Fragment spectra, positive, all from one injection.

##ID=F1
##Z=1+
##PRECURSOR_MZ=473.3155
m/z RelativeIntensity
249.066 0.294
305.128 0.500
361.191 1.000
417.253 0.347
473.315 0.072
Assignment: Ion C29H46O3P+, likely [M+H]+ of C29H45O3P; structure open. Class: Benzene and substituted derivatives. tR 711 s.
Ranked candidates for C29H45O3P [M+H]+: CC(C)(C)c1ccc(OP(C)(=O)Oc2ccc(C(C)(C)C)cc2C(C)(C)C)c(C(C)(C)C)c1, p=25%; bis(2,4-ditert-butylphenyl) methyl phosphite, COP(Oc1ccc(C(C)(C)C)cc1C(C)(C)C)Oc1ccc(C(C)(C)C)cc1C(C)(C)C, p=14%; Cc1cc(C(C)(C)C)c(OP(O)Oc2ccc(C(C)(C)C)cc2C(C)(C)C)c(C(C)(C)C)c1, p=11%; none of these, p=50%
Annotated peaks: m/z 249.066 C13H14O3P+; m/z 305.128 C17H22O3P+; m/z 361.191 C21H30O3P+; m/z 417.253 C25H38O3P+ loss of C4H8; m/z 473.315 precursor

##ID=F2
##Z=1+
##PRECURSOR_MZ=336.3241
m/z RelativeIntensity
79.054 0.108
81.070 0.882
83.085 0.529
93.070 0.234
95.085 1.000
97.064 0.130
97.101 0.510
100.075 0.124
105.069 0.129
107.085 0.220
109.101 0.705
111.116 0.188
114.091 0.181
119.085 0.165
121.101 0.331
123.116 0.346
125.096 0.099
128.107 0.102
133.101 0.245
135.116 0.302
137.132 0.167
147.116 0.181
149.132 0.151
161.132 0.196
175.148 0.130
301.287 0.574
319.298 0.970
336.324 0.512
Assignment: The ion is C22H42NO+. tR 712 s.
Annotated peaks: m/z 79.054 C6H7+; m/z 81.070 C6H9+; m/z 83.085 C6H11+; m/z 93.070 C7H9+; m/z 95.085 C7H11+; m/z 97.064 C6H9O+; m/z 97.101 C7H13+; m/z 100.075 C5H10NO+; m/z 105.069 C8H9+; m/z 107.085 C8H11+; m/z 109.101 C8H13+; m/z 111.116 C8H15+; m/z 114.091 C6H12NO+; m/z 119.085 C9H11+; m/z 121.101 C9H13+; m/z 123.116 C9H15+; m/z 125.096 C8H13O+; m/z 128.107 C7H14NO+; m/z 133.101 C10H13+; m/z 135.116 C10H15+; m/z 137.132 C10H17+; m/z 147.116 C11H15+; m/z 149.132 C11H17+; m/z 161.132 C12H17+; m/z 175.148 C13H19+; m/z 301.287 C22H37+ loss of H2O + NH3; m/z 319.298 C22H39O+ loss of NH3; m/z 336.324 precursor

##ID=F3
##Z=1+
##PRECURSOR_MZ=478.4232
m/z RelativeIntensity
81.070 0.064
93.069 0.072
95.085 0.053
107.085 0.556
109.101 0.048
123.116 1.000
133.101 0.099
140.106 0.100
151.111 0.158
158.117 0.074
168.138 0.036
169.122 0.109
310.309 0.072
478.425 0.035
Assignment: The ion is C30H56NO3+. tR 713 s.
Annotated peaks: m/z 81.070 C6H9+; m/z 93.069 C7H9+; m/z 95.085 C7H11+; m/z 107.085 C8H11+; m/z 109.101 C8H13+; m/z 123.116 C9H15+; m/z 133.101 C10H13+; m/z 140.106 C8H14NO+; m/z 151.111 C10H15O+; m/z 158.117 C8H16NO2+; m/z 169.122 C10H17O2+; m/z 310.309 C20H40NO+; m/z 478.425 precursor

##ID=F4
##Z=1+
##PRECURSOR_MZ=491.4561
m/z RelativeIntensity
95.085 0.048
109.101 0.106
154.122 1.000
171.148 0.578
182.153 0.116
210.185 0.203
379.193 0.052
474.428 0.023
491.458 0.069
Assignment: The ion is C31H59N2O2+. tR 716 s.
Annotated peaks: m/z 95.085 C7H11+; m/z 109.101 C8H13+; m/z 154.122 C9H16NO+; m/z 171.148 C9H19N2O+; m/z 182.153 C11H20NO+; m/z 210.185 C13H24NO+; m/z 491.458 precursor

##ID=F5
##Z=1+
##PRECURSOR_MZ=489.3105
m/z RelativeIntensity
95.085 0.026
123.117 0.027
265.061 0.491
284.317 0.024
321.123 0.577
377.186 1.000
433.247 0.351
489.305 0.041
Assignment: Ion C29H46O4P+, likely [M+H]+ of C29H45O4P; structure open. Class: Organic phosphoric acids and derivatives. tR 717 s.
Ranked candidates for C29H45O4P [M+H]+: bis(2,4-ditert-butylphenyl) methyl phosphate, COP(=O)(Oc1ccc(C(C)(C)C)cc1C(C)(C)C)Oc1ccc(C(C)(C)C)cc1C(C)(C)C, p=30%; Cc1cc(C(C)(C)C)c(OP(=O)(O)Oc2ccc(C(C)(C)C)cc2C(C)(C)C)c(C(C)(C)C)c1 (in silico), p=8%; none of these, p=62%
Annotated peaks: m/z 265.061 C13H14O4P+; m/z 321.123 C17H22O4P+; m/z 377.186 C21H30O4P+; m/z 433.247 C25H38O4P+ loss of C4H8; m/z 489.305 precursor

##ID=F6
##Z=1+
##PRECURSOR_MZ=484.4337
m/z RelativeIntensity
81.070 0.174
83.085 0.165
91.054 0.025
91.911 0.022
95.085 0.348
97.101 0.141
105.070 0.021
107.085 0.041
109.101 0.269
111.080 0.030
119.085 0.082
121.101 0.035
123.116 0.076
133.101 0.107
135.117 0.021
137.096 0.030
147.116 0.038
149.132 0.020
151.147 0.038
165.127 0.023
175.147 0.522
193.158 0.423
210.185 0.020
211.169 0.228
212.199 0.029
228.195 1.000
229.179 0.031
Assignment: The ion is C29H58NO4+. tR 718 s.
Annotated peaks: m/z 81.070 C6H9+; m/z 83.085 C6H11+; m/z 95.085 C7H11+; m/z 97.101 C7H13+; m/z 107.085 C8H11+; m/z 109.101 C8H13+; m/z 119.085 C9H11+; m/z 123.116 C9H15+; m/z 133.101 C10H13+; m/z 175.147 C13H19+; m/z 193.158 C13H21O+; m/z 211.169 C13H23O2+; m/z 228.195 C13H26NO2+

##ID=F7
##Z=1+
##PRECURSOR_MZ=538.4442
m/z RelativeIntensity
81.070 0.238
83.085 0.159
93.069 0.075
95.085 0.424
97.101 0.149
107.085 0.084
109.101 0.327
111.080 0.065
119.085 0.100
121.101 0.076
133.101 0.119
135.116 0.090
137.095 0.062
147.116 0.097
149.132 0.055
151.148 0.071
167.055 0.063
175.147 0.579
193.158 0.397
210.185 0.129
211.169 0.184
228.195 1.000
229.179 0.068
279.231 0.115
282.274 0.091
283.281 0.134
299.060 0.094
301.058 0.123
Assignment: The ion is C32H60NO5+. tR 719 s.
Annotated peaks: m/z 81.070 C6H9+; m/z 83.085 C6H11+; m/z 93.069 C7H9+; m/z 95.085 C7H11+; m/z 97.101 C7H13+; m/z 107.085 C8H11+; m/z 109.101 C8H13+; m/z 111.080 C7H11O+; m/z 119.085 C9H11+; m/z 121.101 C9H13+; m/z 133.101 C10H13+; m/z 135.116 C10H15+; m/z 137.095 C9H13O+; m/z 147.116 C11H15+; m/z 149.132 C11H17+; m/z 151.148 C11H19+; m/z 175.147 C13H19+; m/z 193.158 C13H21O+; m/z 210.185 C13H24NO+; m/z 211.169 C13H23O2+; m/z 228.195 C13H26NO2+; m/z 229.179 C13H25O3+; m/z 279.231 C18H31O2+

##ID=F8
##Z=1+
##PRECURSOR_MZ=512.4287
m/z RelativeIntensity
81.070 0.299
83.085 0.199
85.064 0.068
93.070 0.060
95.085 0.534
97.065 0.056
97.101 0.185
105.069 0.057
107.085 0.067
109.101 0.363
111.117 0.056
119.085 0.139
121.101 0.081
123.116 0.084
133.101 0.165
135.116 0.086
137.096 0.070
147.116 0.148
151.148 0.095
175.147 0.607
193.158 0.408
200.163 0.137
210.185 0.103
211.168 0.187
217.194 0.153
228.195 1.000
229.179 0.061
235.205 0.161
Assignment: Tentative composition C30H58NO5+. tR 719 s.
Annotated peaks: m/z 81.070 C6H9+; m/z 83.085 C6H11+; m/z 85.064 C5H9O+; m/z 93.070 C7H9+; m/z 95.085 C7H11+; m/z 97.065 C6H9O+; m/z 97.101 C7H13+; m/z 105.069 C8H9+; m/z 107.085 C8H11+; m/z 109.101 C8H13+; m/z 111.117 C8H15+; m/z 119.085 C9H11+; m/z 121.101 C9H13+; m/z 123.116 C9H15+; m/z 133.101 C10H13+; m/z 135.116 C10H15+; m/z 137.096 C9H13O+; m/z 147.116 C11H15+; m/z 151.148 C11H19+; m/z 175.147 C13H19+; m/z 193.158 C13H21O+; m/z 200.163 C11H22NO2+; m/z 210.185 C13H24NO+; m/z 211.168 C13H23O2+; m/z 217.194 C16H25+; m/z 228.195 C13H26NO2+; m/z 229.179 C13H25O3+; m/z 235.205 C16H27O+

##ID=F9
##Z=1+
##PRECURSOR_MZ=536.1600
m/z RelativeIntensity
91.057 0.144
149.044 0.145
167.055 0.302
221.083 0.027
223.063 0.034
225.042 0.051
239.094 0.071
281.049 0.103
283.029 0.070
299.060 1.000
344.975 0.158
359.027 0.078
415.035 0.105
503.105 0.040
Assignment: Unknown. tR 722 s.

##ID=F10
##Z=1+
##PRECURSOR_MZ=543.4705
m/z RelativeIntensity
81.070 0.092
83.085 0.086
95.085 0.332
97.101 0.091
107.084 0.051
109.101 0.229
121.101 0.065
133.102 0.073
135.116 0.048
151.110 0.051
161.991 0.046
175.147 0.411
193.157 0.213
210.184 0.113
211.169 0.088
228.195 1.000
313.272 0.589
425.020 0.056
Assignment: Precursor ion composition C31H63N2O5+; no structure assigned. tR 722 s.
Annotated peaks: m/z 81.070 C6H9+; m/z 83.085 C6H11+; m/z 95.085 C7H11+; m/z 97.101 C7H13+; m/z 107.084 C8H11+; m/z 109.101 C8H13+; m/z 121.101 C9H13+; m/z 133.102 C10H13+; m/z 135.116 C10H15+; m/z 151.110 C10H15O+; m/z 175.147 C13H19+; m/z 193.157 C13H21O+; m/z 210.184 C13H24NO+; m/z 211.169 C13H23O2+; m/z 228.195 C13H26NO2+; m/z 313.272 C19H37O3+

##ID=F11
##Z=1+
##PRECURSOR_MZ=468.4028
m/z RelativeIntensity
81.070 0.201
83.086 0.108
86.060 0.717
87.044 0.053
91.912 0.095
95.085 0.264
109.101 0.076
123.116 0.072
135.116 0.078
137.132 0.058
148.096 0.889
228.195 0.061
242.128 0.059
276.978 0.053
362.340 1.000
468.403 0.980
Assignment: Ion C28H54NO4+, likely [M+H]+ of C28H53NO4; structure open. tR 723 s.
Ranked candidates for C28H53NO4 [M+H]+: CCCCCC=CCC=CCCCCCCCCCCCC(=O)NCCOCCOCCO (in silico), p=10%; none of these, p=90%
Annotated peaks: m/z 81.070 C6H9+; m/z 83.086 C6H11+; m/z 86.060 C4H8NO+; m/z 87.044 C4H7O2+; m/z 95.085 C7H11+; m/z 109.101 C8H13+; m/z 123.116 C9H15+; m/z 135.116 C10H15+; m/z 137.132 C10H17+; m/z 148.096 C6H14NO3+; m/z 228.195 C13H26NO2+; m/z 362.340 C24H44NO+; m/z 468.403 precursor

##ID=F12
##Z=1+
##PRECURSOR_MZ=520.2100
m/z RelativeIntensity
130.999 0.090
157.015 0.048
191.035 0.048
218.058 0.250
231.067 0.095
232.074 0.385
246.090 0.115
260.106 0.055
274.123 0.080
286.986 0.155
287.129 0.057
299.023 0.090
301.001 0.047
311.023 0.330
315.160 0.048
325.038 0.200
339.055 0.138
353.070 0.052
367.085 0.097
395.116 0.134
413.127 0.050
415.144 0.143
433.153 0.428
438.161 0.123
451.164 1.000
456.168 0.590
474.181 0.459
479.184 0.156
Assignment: No confident match or formula. tR 724 s.

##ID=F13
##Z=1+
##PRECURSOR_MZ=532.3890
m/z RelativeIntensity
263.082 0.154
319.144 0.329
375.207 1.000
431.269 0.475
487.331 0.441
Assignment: The ion is C32H55NO3P+. Class: Benzene and substituted derivatives. tR 728 s.
Annotated peaks: m/z 263.082 C14H16O3P+; m/z 319.144 C18H24O3P+; m/z 375.207 C22H32O3P+; m/z 431.269 C26H40O3P+; m/z 487.331 C30H48O3P+ loss of C2H7N

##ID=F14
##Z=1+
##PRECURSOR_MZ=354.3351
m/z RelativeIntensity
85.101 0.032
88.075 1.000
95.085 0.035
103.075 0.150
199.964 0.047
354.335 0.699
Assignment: Ion C22H44NO2+, likely [M+H]+ of C22H43NO2; structure open. tR 732 s.
Ranked candidates for C22H43NO2 [M+H]+: 1-morpholin-4-yloctadecan-1-one, CCCCCCCCCCCCCCCCCC(=O)N1CCOCC1, p=27%; none of these, p=73%
Annotated peaks: m/z 88.075 C4H10NO+; m/z 103.075 C5H11O2+; m/z 354.335 precursor

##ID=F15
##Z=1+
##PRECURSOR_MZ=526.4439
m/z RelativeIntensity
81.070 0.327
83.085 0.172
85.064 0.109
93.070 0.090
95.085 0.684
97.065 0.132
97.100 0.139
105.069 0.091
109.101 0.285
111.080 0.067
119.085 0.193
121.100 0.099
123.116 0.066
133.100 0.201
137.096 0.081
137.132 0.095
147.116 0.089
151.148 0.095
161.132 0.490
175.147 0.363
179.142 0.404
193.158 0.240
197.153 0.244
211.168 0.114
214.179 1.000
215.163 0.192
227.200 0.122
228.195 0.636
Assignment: The ion is C31H60NO5+. tR 734 s.
Annotated peaks: m/z 81.070 C6H9+; m/z 83.085 C6H11+; m/z 85.064 C5H9O+; m/z 93.070 C7H9+; m/z 95.085 C7H11+; m/z 97.065 C6H9O+; m/z 97.100 C7H13+; m/z 105.069 C8H9+; m/z 109.101 C8H13+; m/z 111.080 C7H11O+; m/z 119.085 C9H11+; m/z 121.100 C9H13+; m/z 123.116 C9H15+; m/z 133.100 C10H13+; m/z 137.096 C9H13O+; m/z 137.132 C10H17+; m/z 147.116 C11H15+; m/z 151.148 C11H19+; m/z 161.132 C12H17+; m/z 175.147 C13H19+; m/z 179.142 C12H19O+; m/z 193.158 C13H21O+; m/z 197.153 C12H21O2+; m/z 211.168 C13H23O2+; m/z 214.179 C12H24NO2+; m/z 215.163 C12H23O3+; m/z 227.200 C14H27O2+; m/z 228.195 C13H26NO2+

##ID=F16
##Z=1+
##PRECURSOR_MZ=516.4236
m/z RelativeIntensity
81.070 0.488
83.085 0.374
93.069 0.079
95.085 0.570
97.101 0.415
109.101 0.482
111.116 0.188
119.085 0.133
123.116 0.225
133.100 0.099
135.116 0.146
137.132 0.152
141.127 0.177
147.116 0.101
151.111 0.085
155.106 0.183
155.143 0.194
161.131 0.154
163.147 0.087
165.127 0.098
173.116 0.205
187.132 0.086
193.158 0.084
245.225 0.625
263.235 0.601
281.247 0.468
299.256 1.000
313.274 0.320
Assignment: Ion C29H58NO6+, likely [M+NH4]+ of C29H54O6; structure open. tR 742 s.
Annotated peaks: m/z 81.070 C6H9+; m/z 83.085 C6H11+; m/z 93.069 C7H9+; m/z 95.085 C7H11+; m/z 97.101 C7H13+; m/z 109.101 C8H13+; m/z 111.116 C8H15+; m/z 119.085 C9H11+; m/z 123.116 C9H15+; m/z 133.100 C10H13+; m/z 135.116 C10H15+; m/z 137.132 C10H17+; m/z 141.127 C9H17O+; m/z 147.116 C11H15+; m/z 151.111 C10H15O+; m/z 155.106 C9H15O2+; m/z 155.143 C10H19O+; m/z 161.131 C12H17+; m/z 163.147 C12H19+; m/z 165.127 C11H17O+; m/z 173.116 C9H17O3+; m/z 187.132 C10H19O3+; m/z 193.158 C13H21O+; m/z 245.225 C18H29+; m/z 263.235 C18H31O+; m/z 281.247 C18H33O2+; m/z 299.256 C18H35O3+

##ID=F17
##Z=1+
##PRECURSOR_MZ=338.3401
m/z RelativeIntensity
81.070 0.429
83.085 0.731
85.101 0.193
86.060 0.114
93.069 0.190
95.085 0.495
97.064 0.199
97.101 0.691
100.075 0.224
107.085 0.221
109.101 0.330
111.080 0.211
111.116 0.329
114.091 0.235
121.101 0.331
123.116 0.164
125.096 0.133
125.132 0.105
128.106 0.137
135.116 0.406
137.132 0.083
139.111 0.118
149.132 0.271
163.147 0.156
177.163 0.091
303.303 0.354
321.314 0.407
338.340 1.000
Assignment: The ion is C22H44NO+. Class: Fatty Acyls. Possibly formed in the source. tR 747 s.
Annotated peaks: m/z 81.070 C6H9+; m/z 83.085 C6H11+; m/z 85.101 C6H13+; m/z 86.060 C4H8NO+; m/z 93.069 C7H9+; m/z 95.085 C7H11+; m/z 97.064 C6H9O+; m/z 97.101 C7H13+; m/z 100.075 C5H10NO+; m/z 107.085 C8H11+; m/z 109.101 C8H13+; m/z 111.080 C7H11O+; m/z 111.116 C8H15+; m/z 114.091 C6H12NO+; m/z 121.101 C9H13+; m/z 123.116 C9H15+; m/z 125.096 C8H13O+; m/z 125.132 C9H17+; m/z 128.106 C7H14NO+; m/z 135.116 C10H15+; m/z 137.132 C10H17+; m/z 139.111 C9H15O+; m/z 149.132 C11H17+; m/z 163.147 C12H19+; m/z 177.163 C13H21+; m/z 303.303 C22H39+ loss of H2O + NH3; m/z 321.314 C22H41O+ loss of NH3; m/z 338.340 precursor

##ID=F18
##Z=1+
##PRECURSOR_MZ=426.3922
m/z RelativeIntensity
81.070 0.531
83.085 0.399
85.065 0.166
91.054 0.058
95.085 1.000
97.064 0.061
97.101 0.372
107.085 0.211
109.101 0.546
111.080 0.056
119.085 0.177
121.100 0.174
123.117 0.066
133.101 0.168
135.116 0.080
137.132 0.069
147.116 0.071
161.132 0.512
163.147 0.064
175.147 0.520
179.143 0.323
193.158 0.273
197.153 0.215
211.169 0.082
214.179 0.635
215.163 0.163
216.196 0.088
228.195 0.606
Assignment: Best formula C26H51NO3 as [M+H]+; not identified further. tR 747 s.
Annotated peaks: m/z 81.070 C6H9+; m/z 83.085 C6H11+; m/z 85.065 C5H9O+; m/z 91.054 C7H7+; m/z 95.085 C7H11+; m/z 97.064 C6H9O+; m/z 97.101 C7H13+; m/z 107.085 C8H11+; m/z 109.101 C8H13+; m/z 111.080 C7H11O+; m/z 119.085 C9H11+; m/z 121.100 C9H13+; m/z 123.117 C9H15+; m/z 133.101 C10H13+; m/z 135.116 C10H15+; m/z 137.132 C10H17+; m/z 147.116 C11H15+; m/z 161.132 C12H17+; m/z 163.147 C12H19+; m/z 175.147 C13H19+; m/z 179.143 C12H19O+; m/z 193.158 C13H21O+; m/z 197.153 C12H21O2+; m/z 211.169 C13H23O2+; m/z 214.179 C12H24NO2+; m/z 215.163 C12H23O3+; m/z 228.195 C13H26NO2+

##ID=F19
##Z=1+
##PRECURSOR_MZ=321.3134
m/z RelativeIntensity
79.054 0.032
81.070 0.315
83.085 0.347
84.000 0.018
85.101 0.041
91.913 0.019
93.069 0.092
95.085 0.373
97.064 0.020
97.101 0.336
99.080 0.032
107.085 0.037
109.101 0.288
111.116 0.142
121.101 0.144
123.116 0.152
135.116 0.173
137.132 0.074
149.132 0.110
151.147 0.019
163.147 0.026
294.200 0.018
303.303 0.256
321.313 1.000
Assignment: The ion is C22H41O+. Class: Fatty Acyls. Possibly formed in the source. tR 748 s.
Annotated peaks: m/z 79.054 C6H7+; m/z 81.070 C6H9+; m/z 83.085 C6H11+; m/z 85.101 C6H13+; m/z 93.069 C7H9+; m/z 95.085 C7H11+; m/z 97.064 C6H9O+; m/z 97.101 C7H13+; m/z 99.080 C6H11O+; m/z 107.085 C8H11+; m/z 109.101 C8H13+; m/z 111.116 C8H15+; m/z 121.101 C9H13+; m/z 123.116 C9H15+; m/z 135.116 C10H15+; m/z 137.132 C10H17+; m/z 149.132 C11H17+; m/z 151.147 C11H19+; m/z 163.147 C12H19+; m/z 303.303 C22H39+ loss of H2O; m/z 321.313 precursor

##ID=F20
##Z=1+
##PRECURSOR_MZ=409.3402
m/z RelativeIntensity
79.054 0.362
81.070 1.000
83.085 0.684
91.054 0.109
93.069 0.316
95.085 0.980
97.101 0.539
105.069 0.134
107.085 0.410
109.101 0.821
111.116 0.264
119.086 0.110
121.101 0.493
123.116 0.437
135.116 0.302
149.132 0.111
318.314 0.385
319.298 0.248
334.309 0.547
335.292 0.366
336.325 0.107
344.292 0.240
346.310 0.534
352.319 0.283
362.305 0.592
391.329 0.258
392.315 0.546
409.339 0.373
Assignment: The ion is C24H45N2O3+. tR 749 s.
Annotated peaks: m/z 79.054 C6H7+; m/z 81.070 C6H9+; m/z 83.085 C6H11+; m/z 91.054 C7H7+; m/z 93.069 C7H9+; m/z 95.085 C7H11+; m/z 97.101 C7H13+; m/z 105.069 C8H9+; m/z 107.085 C8H11+; m/z 109.101 C8H13+; m/z 111.116 C8H15+; m/z 119.086 C9H11+; m/z 121.101 C9H13+; m/z 123.116 C9H15+; m/z 135.116 C10H15+; m/z 149.132 C11H17+; m/z 318.314 C22H40N+ loss of C2H5NO3; m/z 319.298 C22H39O+ loss of C2H6N2O2; m/z 334.309 C22H40NO+ loss of C2H5NO2; m/z 335.292 C22H39O2+ loss of C2H6N2O; m/z 336.325 C22H42NO+ loss of C2H3NO2; m/z 352.319 C22H42NO2+ loss of C2H3NO; m/z 391.329 C24H43N2O2+ loss of H2O; m/z 392.315 C24H42NO3+ loss of NH3; m/z 409.339 precursor

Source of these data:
Mass spectrometer: Q Exactive
Study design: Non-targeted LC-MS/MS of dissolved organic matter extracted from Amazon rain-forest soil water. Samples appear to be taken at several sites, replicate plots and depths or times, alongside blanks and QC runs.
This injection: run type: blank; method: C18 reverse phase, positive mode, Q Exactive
Title: Soil DOM
Repository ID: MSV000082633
